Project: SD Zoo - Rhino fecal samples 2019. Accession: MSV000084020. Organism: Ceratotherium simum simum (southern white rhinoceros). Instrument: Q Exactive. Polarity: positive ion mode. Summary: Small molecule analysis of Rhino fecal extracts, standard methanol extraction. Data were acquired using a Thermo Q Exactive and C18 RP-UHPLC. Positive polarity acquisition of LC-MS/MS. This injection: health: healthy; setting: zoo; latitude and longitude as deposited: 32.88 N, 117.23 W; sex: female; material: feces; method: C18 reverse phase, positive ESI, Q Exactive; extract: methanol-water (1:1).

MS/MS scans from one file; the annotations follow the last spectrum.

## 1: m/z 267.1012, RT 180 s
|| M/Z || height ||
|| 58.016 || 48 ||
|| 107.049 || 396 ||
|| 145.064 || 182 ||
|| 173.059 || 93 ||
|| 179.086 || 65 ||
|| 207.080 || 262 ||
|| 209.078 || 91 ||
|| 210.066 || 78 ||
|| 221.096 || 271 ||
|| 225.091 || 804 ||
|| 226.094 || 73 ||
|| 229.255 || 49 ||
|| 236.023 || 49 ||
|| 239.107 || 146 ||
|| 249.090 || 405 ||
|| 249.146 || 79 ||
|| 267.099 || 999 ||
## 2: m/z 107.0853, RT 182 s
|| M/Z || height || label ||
|| 56.965 || 68 ||  ||
|| 58.062 || 44 ||  ||
|| 65.039 || 45 || C5H5+ (C3H6 lost) ||
|| 79.054 || 766 || C6H7+ (C2H4 lost) ||
|| 85.007 || 103 ||  ||
|| 91.054 || 999 || C7H7+ (CH4 lost) ||
|| 95.049 || 269 ||  ||
|| 97.007 || 375 ||  ||
|| 100.904 || 53 ||  ||
|| 105.070 || 433 ||  ||
|| 107.085 || 874 || C8H11+ (precursor) ||
## 3: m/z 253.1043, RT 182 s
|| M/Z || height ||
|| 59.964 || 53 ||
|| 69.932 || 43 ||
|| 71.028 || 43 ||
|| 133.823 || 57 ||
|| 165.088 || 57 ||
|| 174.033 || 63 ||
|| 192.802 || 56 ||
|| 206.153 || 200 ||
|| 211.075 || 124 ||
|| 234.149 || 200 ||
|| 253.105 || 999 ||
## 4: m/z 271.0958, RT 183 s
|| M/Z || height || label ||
|| 116.984 || 53 ||  ||
|| 131.049 || 144 || C9H7O+ ||
|| 169.064 || 107 || C12H9O+ ||
|| 179.085 || 207 || C14H11+ (C2H4O4 lost) ||
|| 197.096 || 230 || C14H13O+ (C2H2O3 lost) ||
|| 199.077 || 75 ||  ||
|| 207.080 || 279 || C15H11O+ (CH2O2 + H2O lost) ||
|| 210.067 || 195 || C14H10O2+• ||
|| 225.091 || 999 || C15H13O2+ (CH2O2 lost) ||
|| 226.094 || 84 ||  ||
|| 230.887 || 72 ||  ||
|| 271.097 || 263 || C16H15O4+ (precursor) ||
## 5: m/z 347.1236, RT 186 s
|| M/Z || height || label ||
|| 204.063 || 111 ||  ||
|| 255.076 || 80 || C14H11N2O3+ (C3H8O3 lost) ||
|| 255.113 || 38 ||  ||
|| 269.091 || 83 || C15H13N2O3+ (C2H6O3 lost) ||
|| 273.085 || 54 ||  ||
|| 283.107 || 189 || C16H15N2O3+ (CH2O2 + H2O lost) ||
|| 287.103 || 49 ||  ||
|| 293.092 || 52 || C17H13N2O3+ (3 H2O lost) ||
|| 301.119 || 48 ||  ||
|| 311.102 || 484 || C17H15N2O4+ (2 H2O lost) ||
|| 312.105 || 59 ||  ||
|| 329.113 || 999 || C17H17N2O5+ (H2O lost) ||
|| 330.115 || 98 ||  ||
|| 347.123 || 686 || C17H19N2O6+ (precursor) ||
## 6: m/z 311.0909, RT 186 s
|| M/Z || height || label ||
|| 107.049 || 157 || C7H7O+ ||
|| 121.028 || 43 || C7H5O2+ ||
|| 123.042 || 36 ||  ||
|| 145.065 || 51 || C10H9O+ ||
|| 219.080 || 36 ||  ||
|| 221.095 || 47 || C16H13O+ (C2H2O4 lost) ||
|| 237.091 || 126 || C16H13O2+ (C2H2O3 lost) ||
|| 247.075 || 999 || C17H11O2+ (CH2O2 + H2O lost) ||
|| 248.078 || 89 ||  ||
|| 249.091 || 57 || C17H13O2+ (CH2O3 lost) ||
|| 265.086 || 767 || C17H13O3+ (CH2O2 lost) ||
|| 266.088 || 65 ||  ||
|| 267.156 || 136 ||  ||
|| 275.072 || 36 ||  ||
|| 292.151 || 54 ||  ||
|| 293.050 || 37 ||  ||
|| 293.080 || 321 || C18H13O4+ (H2O lost) ||
|| 293.172 || 77 ||  ||
|| 294.083 || 42 ||  ||
|| 311.091 || 66 || C18H15O5+ (precursor) ||
## 7: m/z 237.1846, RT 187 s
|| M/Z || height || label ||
|| 55.055 || 64 || C4H7+ ||
|| 67.054 || 114 || C5H7+ ||
|| 69.070 || 70 || C5H9+ ||
|| 81.070 || 307 || C6H9+ ||
|| 93.070 || 95 || C7H9+ ||
|| 95.085 || 999 || C7H11+ ||
|| 97.101 || 117 || C7H13+ ||
|| 107.086 || 176 || C8H11+ ||
|| 109.101 || 823 || C8H13+ ||
|| 110.105 || 58 ||  ||
|| 121.101 || 352 || C9H13+ ||
|| 123.080 || 72 || C8H11O+ ||
|| 123.117 || 255 || C9H15+ ||
|| 133.100 || 74 || C10H13+ ||
|| 135.117 || 110 || C10H15+ ||
|| 137.132 || 137 || C10H17+ ||
|| 145.101 || 61 ||  ||
|| 163.112 || 82 || C11H15O+ (C4H10O lost) ||
|| 177.163 || 279 || C13H21+ (C2H4O2 lost) ||
|| 219.137 || 83 ||  ||
|| 219.173 || 127 ||  ||
|| 237.185 || 545 || C15H25O2+ (precursor) ||
## 8: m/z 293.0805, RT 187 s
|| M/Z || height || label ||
|| 77.023 || 40 || C2H5O3+ ||
|| 82.088 || 50 ||  ||
|| 219.079 || 93 || C16H11O+ (C2H2O3 lost) ||
|| 247.075 || 862 || C17H11O2+ (CH2O2 lost) ||
|| 248.080 || 65 ||  ||
|| 265.085 || 246 || C17H13O3+ (CO lost) ||
|| 275.070 || 398 || C18H11O3+ (H2O lost) ||
|| 276.077 || 100 || C18H12O3+• ||
|| 293.080 || 999 || C18H13O4+ (precursor) ||
## 9: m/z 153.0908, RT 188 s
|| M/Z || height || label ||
|| 55.018 || 57 || C3H3O+ (C6H10O lost) ||
|| 55.055 || 25 || C4H7+ (C5H6O2 lost) ||
|| 67.054 || 30 || C5H7+ (C4H6O2 lost) ||
|| 69.070 || 23 ||  ||
|| 79.054 || 155 || C6H7+ (C3H6O2 lost) ||
|| 81.070 || 139 || C6H9+ (C3H4O2 lost) ||
|| 91.054 || 70 || C7H7+ (C2H6O2 lost) ||
|| 93.070 || 449 || C7H9+ (C2H4O2 lost) ||
|| 94.073 || 26 ||  ||
|| 95.049 || 33 || C6H7O+ (C3H6O lost) ||
|| 97.065 || 33 || C6H9O+ (C3H4O lost) ||
|| 97.101 || 29 || C7H13+ (C2O2 lost) ||
|| 107.085 || 406 || C8H11+ (CH2O2 lost) ||
|| 109.065 || 251 || C7H9O+ (C2H4O lost) ||
|| 111.080 || 206 || C7H11O+ (C2H2O lost) ||
|| 111.968 || 55 ||  ||
|| 117.070 || 72 || C9H9+ (2 H2O lost) ||
|| 125.096 || 90 || C8H13O+ (CO lost) ||
|| 127.075 || 99 || C7H11O2+ (C2H2 lost) ||
|| 135.080 || 621 || C9H11O+ (H2O lost) ||
|| 136.083 || 22 ||  ||
|| 153.091 || 999 || C9H13O2+ (precursor) ||
## 10: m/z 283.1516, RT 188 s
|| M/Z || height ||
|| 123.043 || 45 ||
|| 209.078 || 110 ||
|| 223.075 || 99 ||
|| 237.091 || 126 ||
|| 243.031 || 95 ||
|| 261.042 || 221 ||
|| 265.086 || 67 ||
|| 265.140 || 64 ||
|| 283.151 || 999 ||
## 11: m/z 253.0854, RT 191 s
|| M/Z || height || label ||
|| 67.018 || 46 || C4H3O+ ||
|| 107.049 || 167 || C7H7O+ ||
|| 107.085 || 47 ||  ||
|| 131.049 || 215 || C9H7O+ ||
|| 159.044 || 128 || C10H7O2+ (C6H6O lost) ||
|| 178.077 || 56 ||  ||
|| 179.085 || 221 || C14H11+ (C2H2O3 lost) ||
|| 183.080 || 125 || C13H11O+ (C3H2O2 lost) ||
|| 189.070 || 43 || C15H9+ (CH2O2 + H2O lost) ||
|| 189.091 || 49 ||  ||
|| 197.059 || 75 || C13H9O2+ (C3H4O lost) ||
|| 197.096 || 160 || C14H13O+ (C2O2 lost) ||
|| 201.818 || 47 ||  ||
|| 207.080 || 370 || C15H11O+ (CH2O2 lost) ||
|| 210.067 || 105 || C14H10O2+• ||
|| 211.075 || 179 || C14H11O2+ (C2H2O lost) ||
|| 211.093 || 58 ||  ||
|| 225.091 || 699 || C15H13O2+ (CO lost) ||
|| 235.075 || 262 || C16H11O2+ (H2O lost) ||
|| 253.085 || 999 || C16H13O3+ (precursor) ||
## 12: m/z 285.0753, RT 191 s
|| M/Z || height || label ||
|| 107.049 || 121 || C7H7O+ ||
|| 123.042 || 66 ||  ||
|| 145.064 || 55 || C10H9O+ ||
|| 147.044 || 108 || C9H7O2+ ||
|| 165.070 || 171 || C13H9+ ||
|| 169.065 || 115 || C12H9O+ ||
|| 178.025 || 83 || C9H6O4+• ||
|| 183.080 || 189 || C13H11O+ ||
|| 193.065 || 194 || C14H9O+ (C2H4O4 lost) ||
|| 211.074 || 232 || C14H11O2+ (C2H2O3 lost) ||
|| 225.090 || 91 ||  ||
|| 227.059 || 76 ||  ||
|| 239.069 || 205 || C15H11O3+ (CH2O2 lost) ||
|| 245.069 || 98 ||  ||
|| 249.092 || 62 ||  ||
|| 261.042 || 379 ||  ||
|| 262.045 || 98 ||  ||
|| 267.065 || 825 || C16H11O4+ (H2O lost) ||
|| 267.100 || 156 ||  ||
|| 268.068 || 85 ||  ||
|| 285.076 || 999 || C16H13O5+ (precursor) ||
## 13: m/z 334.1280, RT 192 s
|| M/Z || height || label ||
|| 207.081 || 54 || C15H11O+ ||
|| 225.091 || 573 || C15H13O2+ ||
|| 226.094 || 63 ||  ||
|| 253.086 || 648 || C16H13O3+ (CH7NO3 lost) ||
|| 254.089 || 61 ||  ||
|| 257.081 || 200 || C15H13O4+ (C2H7NO2 lost) ||
|| 271.096 || 999 || C16H15O4+ (CH5NO2 lost) ||
|| 272.099 || 116 ||  ||
|| 281.081 || 45 || C17H13O4+ (2 H2O + NH3 lost) ||
|| 299.091 || 684 || C17H15O5+ (H2O + NH3 lost) ||
|| 299.123 || 44 ||  ||
|| 300.095 || 62 ||  ||
## 14: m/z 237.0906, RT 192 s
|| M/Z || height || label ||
|| 67.048 || 36 ||  ||
|| 67.054 || 42 || C5H7+ ||
|| 81.070 || 74 ||  ||
|| 95.049 || 81 || C6H7O+ ||
|| 95.086 || 81 ||  ||
|| 107.086 || 55 ||  ||
|| 109.064 || 56 ||  ||
|| 109.101 || 72 ||  ||
|| 115.054 || 50 || C9H7+ ||
|| 143.049 || 83 || C10H7O+ (C6H6O lost) ||
|| 144.057 || 157 || C10H8O+• ||
|| 164.030 || 52 ||  ||
|| 181.100 || 65 ||  ||
|| 182.041 || 101 ||  ||
|| 191.085 || 153 || C15H11+ (CH2O2 lost) ||
|| 194.072 || 77 ||  ||
|| 209.096 || 138 || C15H13O+ (CO lost) ||
|| 219.080 || 868 || C16H11O+ (H2O lost) ||
|| 219.138 || 86 ||  ||
|| 220.083 || 69 ||  ||
|| 237.090 || 999 || C16H13O2+ (precursor) ||
## 15: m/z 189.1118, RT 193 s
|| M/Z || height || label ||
|| 55.055 || 319 || C4H7+ ||
|| 69.034 || 118 || C4H5O+ ||
|| 69.070 || 88 || C5H9+ ||
|| 81.070 || 100 || C6H9+ ||
|| 83.086 || 349 || C6H11+ ||
|| 91.054 || 86 || C7H7+ (C2H10O4 lost) ||
|| 97.101 || 999 || C7H13+ (C2H4O4 lost) ||
|| 107.086 || 190 || C8H11+ (CH6O4 lost) ||
|| 119.085 || 96 ||  ||
|| 125.096 || 926 || C8H13O+ (CH2O2 + H2O lost) ||
|| 135.080 || 114 || C9H11O+ (3 H2O lost) ||
|| 137.889 || 68 ||  ||
|| 143.085 || 98 ||  ||
|| 145.101 || 85 ||  ||
|| 147.079 || 91 ||  ||
|| 147.117 || 91 ||  ||
|| 161.059 || 141 ||  ||
|| 162.054 || 209 ||  ||
|| 171.101 || 95 || C9H15O3+ (H2O lost) ||
|| 171.116 || 74 ||  ||
|| 187.033 || 111 ||  ||
|| 189.112 || 313 || C9H17O4+ (precursor) ||
## 16: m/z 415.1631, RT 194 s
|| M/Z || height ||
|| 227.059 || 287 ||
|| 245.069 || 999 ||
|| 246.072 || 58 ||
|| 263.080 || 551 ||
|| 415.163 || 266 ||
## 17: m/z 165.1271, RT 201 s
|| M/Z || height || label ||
|| 67.055 || 115 || C5H7+ (C6H10O lost) ||
|| 79.054 || 90 || C6H7+ (C5H10O lost) ||
|| 81.070 || 317 || C6H9+ (C5H8O lost) ||
|| 91.054 || 175 || C7H7+ (C4H10O lost) ||
|| 93.070 || 145 || C7H9+ (C4H8O lost) ||
|| 95.085 || 117 || C7H11+ (C4H6O lost) ||
|| 97.065 || 66 || C6H9O+ (C5H8 lost) ||
|| 105.070 || 321 || C8H9+ (C3H8O lost) ||
|| 107.085 || 228 || C8H11+ (C3H6O lost) ||
|| 109.065 || 139 || C7H9O+ (C4H8 lost) ||
|| 115.964 || 65 ||  ||
|| 119.085 || 253 || C9H11+ (C2H6O lost) ||
|| 120.080 || 64 ||  ||
|| 121.101 || 307 || C9H13+ (C2H4O lost) ||
|| 123.081 || 197 || C8H11O+ (C3H6 lost) ||
|| 123.117 || 89 || C9H15+ (C2H2O lost) ||
|| 124.087 || 74 ||  ||
|| 136.076 || 302 ||  ||
|| 137.079 || 85 ||  ||
|| 141.978 || 131 ||  ||
|| 147.117 || 600 || C11H15+ (H2O lost) ||
|| 165.127 || 999 || C11H17O+ (precursor) ||
## 18: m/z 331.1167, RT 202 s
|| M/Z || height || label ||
|| 207.080 || 42 || C15H11O+ ||
|| 221.096 || 155 || C16H13O+ ||
|| 225.091 || 212 || C15H13O2+ ||
|| 239.106 || 34 ||  ||
|| 249.091 || 269 || C17H13O2+ (CH6O4 lost) ||
|| 253.086 || 202 || C16H13O3+ (C2H6O3 lost) ||
|| 267.101 || 574 || C17H15O3+ (CH2O2 + H2O lost) ||
|| 268.105 || 64 ||  ||
|| 271.096 || 44 || C16H15O4+ (C2H4O2 lost) ||
|| 277.086 || 104 || C18H13O3+ (3 H2O lost) ||
|| 295.096 || 999 || C18H15O4+ (2 H2O lost) ||
|| 296.100 || 101 ||  ||
## 19: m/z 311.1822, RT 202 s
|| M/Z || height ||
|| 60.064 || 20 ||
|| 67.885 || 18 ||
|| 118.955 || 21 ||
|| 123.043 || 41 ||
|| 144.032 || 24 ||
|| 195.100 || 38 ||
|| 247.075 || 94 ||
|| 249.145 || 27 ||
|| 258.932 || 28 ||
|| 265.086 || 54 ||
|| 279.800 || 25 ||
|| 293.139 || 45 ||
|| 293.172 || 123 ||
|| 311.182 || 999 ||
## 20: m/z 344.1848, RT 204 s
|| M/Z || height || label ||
|| 100.076 || 193 || C5H10NO+ ||
|| 101.060 || 194 || C5H9O2+ ||
|| 107.049 || 259 || C7H7O+ ||
|| 118.086 || 190 || C5H12NO2+ ||
|| 123.041 || 40 ||  ||
|| 133.065 || 999 || C9H9O+ ||
|| 134.068 || 60 ||  ||
|| 227.106 || 67 || C15H15O2+ ||
|| 344.184 || 170 || C20H26NO4+ (precursor) ||
## 21: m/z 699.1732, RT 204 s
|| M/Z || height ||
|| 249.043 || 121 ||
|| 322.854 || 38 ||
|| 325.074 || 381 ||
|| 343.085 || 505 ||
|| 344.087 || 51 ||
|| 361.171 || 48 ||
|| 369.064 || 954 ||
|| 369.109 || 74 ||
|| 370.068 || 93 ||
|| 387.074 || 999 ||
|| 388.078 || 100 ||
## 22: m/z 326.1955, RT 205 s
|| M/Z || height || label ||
|| 55.055 || 117 || C4H7+ ||
|| 83.049 || 74 || C5H7O+ ||
|| 83.086 || 80 || C6H11+ ||
|| 100.076 || 288 || C5H10NO+ ||
|| 101.060 || 146 || C5H9O2+ ||
|| 110.060 || 271 || C6H8NO+ ||
|| 111.081 || 78 || C7H11O+ ||
|| 145.101 || 103 || C11H13+ ||
|| 163.112 || 104 || C11H15O+ ||
|| 164.107 || 96 || C10H14NO+ ||
|| 173.096 || 178 || C12H13O+ ||
|| 176.106 || 79 || C11H14NO+ ||
|| 190.123 || 115 || C12H16NO+ ||
|| 191.106 || 135 || C12H15O2+ ||
|| 192.101 || 229 || C11H14NO2+ ||
|| 208.133 || 593 || C12H18NO2+ ||
|| 262.180 || 309 || C16H24NO2+ (CH2O2 + H2O lost) ||
|| 272.165 || 248 || C17H22NO2+ (3 H2O lost) ||
|| 280.191 || 203 || C16H26NO3+ (CH2O2 lost) ||
|| 290.175 || 714 || C17H24NO3+ (2 H2O lost) ||
|| 308.185 || 577 || C17H26NO4+ (H2O lost) ||
|| 326.197 || 999 || C17H28NO5+ (precursor) ||
## 23: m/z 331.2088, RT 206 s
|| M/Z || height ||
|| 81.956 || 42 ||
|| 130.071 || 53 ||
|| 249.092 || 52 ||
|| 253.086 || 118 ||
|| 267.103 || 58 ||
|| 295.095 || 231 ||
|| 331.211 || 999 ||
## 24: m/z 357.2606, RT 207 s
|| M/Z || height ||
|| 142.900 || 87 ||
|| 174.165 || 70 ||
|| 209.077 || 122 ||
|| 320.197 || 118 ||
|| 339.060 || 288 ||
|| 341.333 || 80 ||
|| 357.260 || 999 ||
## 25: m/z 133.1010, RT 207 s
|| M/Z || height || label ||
|| 86.096 || 68 ||  ||
|| 89.002 || 50 ||  ||
|| 91.054 || 247 || C7H7+ (C3H6 lost) ||
|| 103.054 || 55 || C8H7+ (C2H6 lost) ||
|| 105.070 || 999 || C8H9+ (C2H4 lost) ||
|| 106.073 || 60 ||  ||
|| 131.086 || 56 ||  ||
|| 133.101 || 912 || C10H13+ (precursor) ||

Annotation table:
1 (267.1012): No confident match or formula.
2 (107.0853): Composition C8H11+; not identified further. Estimated probability 1.00.
Candidates for C8H12O [M+H-H2O]+, with the chance of each: 2,5-dimethylcyclohexa-2,4-dien-1-ol, CC1=CC=C(C)C(O)C1 0.07; 1,5-dimethylcyclohexa-2,4-dien-1-ol, CC1=CC=CC(C)(O)C1 0.06; 1,4-dimethylcyclohexa-2,4-dien-1-ol, CC1=CCC(C)(O)C=C1 0.05; not listed 0.82
3 (253.1043): Not annotated.
4 (271.0958): Likely formula C16H14O4 ([M+H]+, ion C16H15O4+).
Candidates for C16H14O4 [M+H]+, with the chance of each: 2-(6-hydroxy-9H-xanthen-3-yl)propanoic acid, CC(C(=O)O)c1ccc2c(c1)Oc1cc(O)ccc1C2 0.15; O=C(O)Cc1cc(O)cc(C=Cc2ccc(O)cc2)c1 0.08; 2-[3-(3-hydroxybenzoyl)phenyl]propanoic acid, CC(C(=O)O)c1cccc(C(=O)c2cccc(O)c2)c1 0.03; not listed 0.74
5 (347.1236): Likely formula C17H18N2O6 ([M+H]+, ion C17H19N2O6+).
Candidates for C17H18N2O6 [M+H]+, with the chance of each: O=Cc1cc(CCC(=O)O)c(Cc2[nH]c(C=O)cc2CCC(=O)O)[nH]1 0.21; not listed 0.79
6 (311.0909): Likely formula C18H14O5 ([M+H]+, ion C18H15O5+).
7 (237.1846): Likely formula C15H24O2 ([M+H]+, ion C15H25O2+). Estimated probability 0.85.
8 (293.0805): Composition C18H13O4+; not identified further.
9 (153.0908): Composition C9H13O2+; not identified further. Estimated probability 1.00.
10 (283.1516): Unassigned.
11 (253.0854): Composition C16H13O3+; not identified further.
12 (285.0753): Composition C16H13O5+; not identified further. Estimated probability 1.00.
Candidates for C16H12O5 [M+H]+, with the chance of each: brazilein, O=C1C=C2CC3(O)COc4cc(O)ccc4C3=C2C=C1O 0.15; not listed 0.85
13 (334.1280): Composition C17H20NO6+; not identified further.
14 (237.0906): Composition C16H13O2+; not identified further.
15 (189.1118): Likely formula C9H16O4 ([M+H]+, ion C9H17O4+).
Candidates for C9H16O4 [M+H]+, with the chance of each: Azelaic acid, O=C(O)CCCCCCCC(=O)O 0.49; 3-ethylheptanedioic acid, CCC(CCCC(=O)O)CC(=O)O 0.03; 3,4-dimethylheptanedioic acid, CC(CCC(=O)O)C(C)CC(=O)O 0.03; not listed 0.45
16 (415.1631): Not annotated.
17 (165.1271): Precursor ion composition C11H17O+; no structure assigned.
18 (331.1167): Likely formula C18H18O6 ([M+H]+, ion C18H19O6+).
Candidates for C18H18O6 [M+H]+, with the chance of each: O=C(O)CCc1ccc(O)c(-c2cc(CCC(=O)O)ccc2O)c1 0.26; O=C(O)CCc1ccc(Oc2cc(CCC(=O)O)ccc2O)cc1 0.08; not listed 0.66
19 (311.1822): No annotation.
20 (344.1848): Composition C20H26NO4+; not identified further.
21 (699.1732): Not annotated.
22 (326.1955): Composition C17H28NO5+; not identified further.
23 (331.2088): Unassigned.
24 (357.2606): Not annotated.
25 (133.1010): Composition C10H13+; not identified further.
